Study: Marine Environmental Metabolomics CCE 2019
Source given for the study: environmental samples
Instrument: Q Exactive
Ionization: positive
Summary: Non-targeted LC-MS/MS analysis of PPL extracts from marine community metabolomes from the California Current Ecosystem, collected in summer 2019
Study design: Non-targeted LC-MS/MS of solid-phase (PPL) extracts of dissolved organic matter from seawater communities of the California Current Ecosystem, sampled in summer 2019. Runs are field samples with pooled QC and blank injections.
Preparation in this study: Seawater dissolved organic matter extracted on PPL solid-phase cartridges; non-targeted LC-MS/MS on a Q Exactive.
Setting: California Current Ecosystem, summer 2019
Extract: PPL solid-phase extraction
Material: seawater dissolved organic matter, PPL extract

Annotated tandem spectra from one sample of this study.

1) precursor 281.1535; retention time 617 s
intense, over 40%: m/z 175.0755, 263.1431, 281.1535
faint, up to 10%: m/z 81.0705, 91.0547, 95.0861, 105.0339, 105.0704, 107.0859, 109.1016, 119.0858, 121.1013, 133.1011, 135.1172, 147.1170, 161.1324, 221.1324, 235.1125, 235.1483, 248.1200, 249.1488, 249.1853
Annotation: Ion formula C19H21O2+; adduct and structure open.

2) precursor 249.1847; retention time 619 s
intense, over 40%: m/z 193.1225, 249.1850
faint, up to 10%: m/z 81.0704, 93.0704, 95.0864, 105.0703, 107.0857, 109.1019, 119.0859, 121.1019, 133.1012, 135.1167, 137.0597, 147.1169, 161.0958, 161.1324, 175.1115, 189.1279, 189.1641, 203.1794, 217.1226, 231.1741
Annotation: Ion formula C16H25O2+; adduct and structure open.

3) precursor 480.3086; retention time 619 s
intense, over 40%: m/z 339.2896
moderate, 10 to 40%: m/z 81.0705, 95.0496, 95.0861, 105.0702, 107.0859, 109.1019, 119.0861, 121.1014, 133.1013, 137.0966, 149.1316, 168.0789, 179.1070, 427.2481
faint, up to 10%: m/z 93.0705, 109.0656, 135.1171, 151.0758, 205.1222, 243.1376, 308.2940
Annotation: Level 3: LPE 18:1 | C23H46NO7P | [M+H]+. The chain is known only by its carbons and double bonds.

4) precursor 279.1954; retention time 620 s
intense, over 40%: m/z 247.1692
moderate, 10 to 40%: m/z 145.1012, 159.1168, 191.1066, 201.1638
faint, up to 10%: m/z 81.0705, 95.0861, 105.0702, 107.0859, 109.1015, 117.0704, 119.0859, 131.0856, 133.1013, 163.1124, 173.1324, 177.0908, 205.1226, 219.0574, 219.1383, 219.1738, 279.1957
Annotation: Ion formula C17H27O3+; adduct and structure open.

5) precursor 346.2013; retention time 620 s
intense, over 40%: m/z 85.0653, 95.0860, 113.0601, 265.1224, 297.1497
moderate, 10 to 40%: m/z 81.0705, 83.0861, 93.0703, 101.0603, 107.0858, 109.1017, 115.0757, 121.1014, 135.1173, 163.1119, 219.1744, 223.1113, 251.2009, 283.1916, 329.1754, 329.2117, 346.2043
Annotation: Ion formula C20H28NO4+; adduct and structure open.

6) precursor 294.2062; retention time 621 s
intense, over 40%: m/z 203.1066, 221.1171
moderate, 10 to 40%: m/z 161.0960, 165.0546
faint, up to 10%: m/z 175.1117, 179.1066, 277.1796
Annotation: Ion formula C17H28NO3+; adduct and structure open. Class: Benzene and substituted derivatives.

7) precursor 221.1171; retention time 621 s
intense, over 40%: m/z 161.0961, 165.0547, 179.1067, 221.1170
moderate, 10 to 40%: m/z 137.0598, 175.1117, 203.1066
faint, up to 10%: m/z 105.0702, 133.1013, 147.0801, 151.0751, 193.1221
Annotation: Ion formula C13H17O3+; adduct and structure open.

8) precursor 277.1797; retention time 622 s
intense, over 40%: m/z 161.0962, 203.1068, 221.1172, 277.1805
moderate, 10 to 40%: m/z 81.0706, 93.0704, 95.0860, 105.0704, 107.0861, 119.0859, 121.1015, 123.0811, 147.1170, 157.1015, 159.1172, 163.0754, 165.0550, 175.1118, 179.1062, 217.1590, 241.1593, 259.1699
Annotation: Ion formula C17H25O3+; adduct and structure open.
